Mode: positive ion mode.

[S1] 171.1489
171.1490 100 C9H19N2O+ precursor
89.0714 62 C3H9N2O+
113.1076 25 C6H13N2+
111.0444 19
155.0702 19
154.1358 16
129.0549 15
83.0869 12
111.0919 11 C6H11N2+
101.0603 10
83.0497 8 C5H7O+
97.1026 6
85.0773 6 C4H9N2+
148.9789 4
90.0757 4
130.0629 4
112.0882 4
156.1153 4
154.0988 3
101.0719 3 C4H9N2O+
109.1022 3 C8H13+
113.0721 2
Result: Likely formula C9H18N2O ([M+H]+, ion C9H19N2O+). Retention 487 s.

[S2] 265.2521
265.2522 100 C18H33O+ precursor
95.0859 76 C7H11+
81.0704 61 C6H9+
109.1014 53 C8H13+
97.1016 47 C7H13+
83.0861 44 C6H11+
247.2414 44
135.1185 38
98.9847 34
121.1012 31 C9H13+
220.9096 30
149.1346 26
111.1183 25
123.1169 20 C9H15+
93.0706 19 C7H9+
107.0858 19 C8H11+
137.1343 12
85.1026 11
97.0659 9 C6H9O+
163.1492 9 C12H19+
177.1654 6 C13H21+
248.2474 6
Result: The ion is C18H33O+. Retention 478 s.

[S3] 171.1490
171.1489 100 C9H19N2O+ precursor
89.0714 63 C3H9N2O+
155.0723 20
111.0443 20
113.1075 17 C6H13N2+
83.0861 15 C6H11+
129.0548 15
101.0601 11
154.1358 10
83.0497 10 C5H7O+
111.0932 9
97.1025 4 C7H13+
85.0773 4 C4H9N2+
148.9789 4
149.9421 4
127.0771 4
113.0721 3 C5H9N2O+
130.0624 3
87.0450 2
154.0989 2
115.0877 2
156.1149 2
Result: Likely formula C9H18N2O ([M+H]+, ion C9H19N2O+). Retention 469 s.

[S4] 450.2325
155.0701 100 C8H11O3+
433.2061 91 C20H33O10+
434.2101 20
173.0832 20 C11H11NO+•
217.1102 16 C13H15NO2+•
389.1796 12
111.0444 12 C6H7O2+
156.0758 11
435.2149 3
390.1899 2
261.1360 2
129.0565 2
218.1143 2
83.0504 2
211.1603 1
Result: The ion is C20H36NO10+. Retention 485 s.

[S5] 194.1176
194.1175 100 C11H16NO2+ precursor
135.0440 44 C8H7O2+
153.1154 8
111.0932 7
89.0602 6
151.0998 6 C9H13NO+•
112.0872 6
136.0475 5
136.0868 5
110.0728 4
107.0507 4
137.1091 3
149.9633 3
138.1043 3
114.1040 3
95.0870 3
85.0774 3
135.1186 2
177.1159 2
152.1201 2
97.0775 2
109.0773 2
Result: The ion is C11H16NO2+. Retention 493 s.

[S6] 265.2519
265.2520 100 C18H33O+ precursor
95.0860 60 C7H11+
97.1017 46 C7H13+
81.0705 44 C6H9+
109.1015 42 C8H13+
247.2417 39 C18H31+
83.0869 35
98.9847 32
121.1013 31 C9H13+
135.1186 28
111.1171 20 C8H15+
93.0704 19 C7H9+
85.1017 18 C6H13+
123.1169 17 C9H15+
107.0869 16
149.1345 15
220.9096 13
163.1503 12
165.1662 11
151.1497 11 C11H19+
97.0662 11
137.1339 10 C10H17+
Result: The ion is C18H33O+. Retention 503 s.

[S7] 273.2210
273.2209 100 C19H29O+ precursor
201.1635 10 C15H21+
258.1975 5 C18H26O+•
135.0804 4 C9H11O+
97.0662 4
95.0859 3 C7H11+
111.0819 3
145.1010 2 C11H13+
109.1026 2
121.0649 2 C8H9O+
257.2263 2
255.2104 2 C19H27+
81.0705 2 C6H9+
202.1703 2
123.0820 2
177.1640 1 C13H21+
107.0870 1
163.1503 1
163.1118 1 C11H15O+
189.1666 1
121.1015 1 C9H13+
119.0871 1
Result: Likely formula C19H28O ([M+H]+, ion C19H29O+). Retention 468 s.

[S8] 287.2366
287.2365 100 C20H31O+ precursor
269.2260 12 C20H29+
271.2416 12
109.1014 6 C8H13+
135.0804 5 C9H11O+
95.0859 5 C7H11+
119.0857 5 C9H11+
81.0704 4 C6H9+
121.1012 4 C9H13+
215.1792 4 C16H23+
187.1480 4 C14H19+
270.2290 4
107.0858 4 C8H11+
123.1168 3 C9H15+
133.1011 3 C10H13+
229.1948 3 C17H25+
147.1167 3 C11H15+
135.1167 3 C10H15+
213.1635 3 C16H21+
161.1323 3 C12H17+
159.1167 3 C12H15+
149.1324 3 C11H17+
Result: The ion is C20H31O+. Retention 497 s.

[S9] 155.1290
155.1290 100 C7H15N4+ precursor
110.0715 55 C5H8N3+
114.1028 41 C5H12N3+
112.0873 19 C5H10N3+
115.9657 14
111.0919 12 C6H11N2+
98.0718 12 C4H8N3+
98.0968 11 C6H12N+
113.1088 9
138.1022 7 C7H12N3+
97.0763 7 C5H9N2+
133.9747 7
113.9640 7
139.1229 5
140.0836 4
138.0661 4
131.9762 4
113.0961 4
85.0774 3
114.0676 3
109.1027 3
139.0885 3
Result: The ion is C7H15N4+. Retention 489 s.

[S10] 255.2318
83.0860 100 C6H11+
97.1016 81 C7H13+
95.0860 76 C7H11+
81.0704 75 C6H9+
219.2104 62 C16H27+
121.1028 57
149.1324 56
109.1014 55 C8H13+
135.1168 54 C10H15+
107.0859 47 C8H11+
97.0662 38
85.1025 36
163.1480 35
111.0820 33
111.1183 32
93.0703 32 C7H9+
237.2216 29 C16H29O+
195.1409 29
123.1170 26 C9H15+
125.0978 24
139.1132 21 C9H15O+
220.2173 18
Result: The ion is C16H31O2+. Class: Fatty Acyls. Retention 479 s.

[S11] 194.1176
194.1174 100 C11H16NO2+ precursor
135.0439 53 C8H7O2+
111.0920 6
89.0602 6
153.1153 6
151.0996 6 C9H13NO+•
136.0492 5
112.0884 5
107.0506 3
110.0727 3
85.0773 3
177.1165 3
149.9630 3
109.0775 3
136.0880 2
83.0864 2
149.0835 2
135.1181 2
152.1196 1
138.1034 1
114.1042 1
178.1354 1
Result: The ion is C11H16NO2+. Retention 486 s.

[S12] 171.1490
171.1490 100 C9H19N2O+ precursor
89.0714 67 C3H9N2O+
155.0701 24
111.0443 22
129.0546 15
113.1075 15 C6H13N2+
83.0860 12 C6H11+
101.0612 11
154.1336 10
83.0497 10 C5H7O+
97.1016 6 C7H13+
111.0932 5
130.0626 4
149.9423 4
87.0454 3
154.0988 3
135.1174 3
85.0768 3
148.9786 2
125.0972 2
109.1021 2
90.0754 2
Result: Likely formula C9H18N2O ([M+H]+, ion C9H19N2O+). Retention 475 s.

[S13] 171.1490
171.1490 100 C9H19N2O+ precursor
89.0714 72 C3H9N2O+
113.1076 30 C6H13N2+
155.0701 18
111.0443 17
154.1359 17
129.0547 13
83.0869 13
101.0601 12
111.0920 12 C6H11N2+
83.0497 10 C5H7O+
85.0767 6 C4H9N2+
113.0727 5
154.0994 5
97.1026 5
156.1152 4
149.9424 4
107.0866 3
115.0876 2
130.0618 2
126.1036 2
128.1197 2
Result: Likely formula C9H18N2O ([M+H]+, ion C9H19N2O+). Retention 493 s.

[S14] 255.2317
83.0861 100 C6H11+
97.1016 70 C7H13+
81.0705 66 C6H9+
95.0859 57 C7H11+
109.1014 55 C8H13+
107.0860 50 C8H11+
219.2112 50 C16H27+
135.1168 50 C10H15+
195.1409 45
121.1012 43 C9H13+
149.1345 40
85.1026 35
93.0713 32
111.1183 30
173.1349 30
237.2247 28
153.1296 27
97.0664 27
163.1500 26
123.1183 25 C9H15+
140.0695 25
137.1331 20 C10H17+
Result: The ion is C16H31O2+. Class: Fatty Acyls. Retention 474 s.

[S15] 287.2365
287.2364 100 C20H31O+ precursor
135.0803 18 C9H11O+
269.2258 8
109.1014 6 C8H13+
121.1012 4 C9H13+
81.0704 3 C6H9+
95.0859 3 C7H11+
135.1184 3
107.0857 3 C8H11+
123.1169 3 C9H15+
119.0856 3 C9H11+
213.1635 2 C16H21+
173.1326 2 C13H17+
161.1324 2 C12H17+
133.1012 2 C10H13+
229.1947 2 C17H25+
147.1166 2 C11H15+
159.1167 2 C12H15+
270.2288 2
215.1793 2 C16H23+
231.1740 2 C16H23O+
165.1295 2
Result: The ion is C20H31O+. Retention 479 s.

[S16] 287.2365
287.2364 100 C20H31O+ precursor
135.0804 22 C9H11O+
269.2258 8
109.1014 3 C8H13+
136.0836 2
119.0857 2 C9H11+
213.1632 2
121.1011 2 C9H13+
81.0704 2 C6H9+
95.0860 2 C7H11+
133.1012 2 C10H13+
123.1169 2 C9H15+
135.1165 2 C10H15+
147.1166 2 C11H15+
107.0857 2 C8H11+
270.2284 2
173.1325 2 C13H17+
161.1323 2 C12H17+
231.1740 1 C16H23O+
159.1165 1 C12H15+
177.1637 1 C13H21+
199.1475 1
Result: The ion is C20H31O+. Retention 473 s.

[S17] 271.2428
271.2416 100 C20H31+ precursor
187.1480 29 C14H19+
95.0860 20 C7H11+
215.1794 17 C16H23+
189.1638 16 C14H21+
109.1015 15 C8H13+
201.1637 13 C15H21+
119.0871 11
163.1504 10
133.1013 10 C10H13+
121.1013 10 C9H13+
107.0858 10 C8H11+
81.0713 9
147.1187 9
161.1323 8 C12H17+
135.1186 8
149.1326 7 C11H17+
145.1012 7 C11H13+
159.1168 7 C12H15+
175.1479 7 C13H19+
105.0703 6 C8H9+
123.1169 6 C9H15+
Result: The ion is C20H31+. Retention 495 s.

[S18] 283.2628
97.1016 100 C7H13+
83.0869 98
95.0860 89 C7H11+
247.2419 78 C18H31+
121.1013 75 C9H13+
81.0704 73 C6H9+
135.1168 70 C10H15+
85.1017 61 C6H13+
109.1014 58 C8H13+
107.0858 57 C8H11+
149.1324 57 C11H17+
93.0703 40 C7H9+
139.1117 39 C9H15O+
97.0652 38 C6H9O+
163.1480 38
265.2523 37 C18H33O+
111.1170 36 C8H15+
123.1170 35 C9H15+
233.8995 34
177.1638 32
125.0963 32 C8H13O+
261.8948 31
Result: The ion is C18H35O2+. Retention 497 s.

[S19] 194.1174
194.1173 100 C11H16NO2+ precursor
135.0440 54 C8H7O2+
89.0602 7
136.0496 5
153.1134 5
151.0996 4
111.0931 4
136.0885 3
107.0505 3 C7H7O+
112.0884 3
81.0710 3 C6H9+
95.0866 2 C7H11+
111.0808 2 C7H11O+
149.0830 2
149.9627 2
110.0722 2
114.1293 2
97.0770 1
109.1024 1
135.1180 1
109.0775 1
93.0709 1
Result: The ion is C11H16NO2+. Retention 480 s.

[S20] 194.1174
194.1174 100 C11H16NO2+ precursor
135.0440 47 C8H7O2+
89.0602 9
153.1154 5
136.0493 5
111.0920 5
110.0717 5
112.0884 4
136.0887 4
107.0508 4
81.0713 3
151.1000 3
177.1159 3
149.0846 3
85.0772 3
137.1083 2
133.0870 1
114.1037 1
95.0866 1
167.0716 1
149.0609 1
121.1023 1
Result: The ion is C11H16NO2+. Retention 474 s.

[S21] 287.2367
287.2365 100 C20H31O+ precursor
269.2259 17 C20H29+
135.0804 12 C9H11O+
243.2104 7 C18H27+
270.2292 5
95.0859 4 C7H11+
271.2416 4
109.1014 4 C8H13+
229.1946 3
245.2261 3 C18H29+
121.1013 3 C9H13+
81.0704 3 C6H9+
173.1325 3 C13H17+
123.1169 3 C9H15+
135.1185 3
215.1793 3 C16H23+
213.1637 3 C16H21+
119.0857 3 C9H11+
147.1167 3 C11H15+
159.1169 3 C12H15+
107.0859 3 C8H11+
161.1322 2 C12H17+
Result: The ion is C20H31O+. Retention 491 s.

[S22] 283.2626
97.1015 100 C7H13+
83.0861 94 C6H11+
95.0859 83 C7H11+
247.2417 71 C18H31+
135.1167 66 C10H15+
81.0704 65 C6H9+
149.1323 63 C11H17+
121.1013 62 C9H13+
109.1014 59 C8H13+
85.1017 54 C6H13+
107.0859 48 C8H11+
233.9035 43
261.8947 42
163.1481 42
265.2521 41 C18H33O+
111.1171 39 C8H15+
111.0807 35 C7H11O+
93.0703 35 C7H9+
97.0662 33
139.1116 33 C9H15O+
177.1635 31
125.0977 30
Result: The ion is C18H35O2+. Retention 503 s.

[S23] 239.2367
95.0860 100 C7H11+
81.0704 60 C6H9+
85.1017 57 C6H13+
109.1015 44 C8H13+
83.0869 39
97.1016 23 C7H13+
123.1185 14
96.0893 9
111.1185 7
137.1342 6
89.0612 6
82.0746 5
85.0660 5 C5H9O+
151.1502 4
93.0711 4 C7H9+
110.1056 4
86.1056 4
105.0345 3
125.1339 2
99.0816 2
79.0552 2
124.1214 2
Result: The ion is C16H31O+. Retention 492 s.

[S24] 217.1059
217.1093 100 C10H17O5+ precursor
155.0702 84 C8H11O3+
173.0808 63 C8H13O4+
111.0456 43
129.0547 20 C6H9O3+
83.0498 12 C5H7O+
101.0601 11 C5H9O2+
199.0991 9
89.0612 9
156.0758 8
174.0867 8
80.9492 6
153.9384 3
134.0727 3
111.0811 3
85.0658 3
127.0765 3
177.1146 3
90.9779 2
112.0488 2
176.0948 2
110.0723 2
Result: The ion is C10H17O5+. Retention 493 s.

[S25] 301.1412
301.1421 100 C16H22NaO4+ precursor
95.0868 10 C7H11+
285.2260 8
109.1022 6 C8H13+
121.1024 4 C9H13+
173.1341 4 C13H17+
81.0710 4 C6H9+
201.1660 4
133.1025 4 C10H13+
159.1183 4 C12H15+
257.2281 4
283.2090 4
119.0866 4 C9H11+
107.0867 4 C8H11+
267.2141 3
123.1184 3
162.9081 3
157.1025 3 C12H13+
175.1500 3
191.1088 3
187.1508 2
149.1343 2
Result: Likely formula C16H22O4 ([M+Na]+, ion C16H22NaO4+). This ion alone may not settle the call. Retention 488 s.

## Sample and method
MS platform: Q Exactive
Preparation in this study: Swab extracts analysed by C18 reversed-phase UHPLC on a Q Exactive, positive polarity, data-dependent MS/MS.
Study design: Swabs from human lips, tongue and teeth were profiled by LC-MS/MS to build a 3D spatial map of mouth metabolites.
Run type: standard
Method: C18 RP-UHPLC, Q Exactive, positive mode
Data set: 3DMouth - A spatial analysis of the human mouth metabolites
Keywords: Human, Swab, Mouth, Teeth
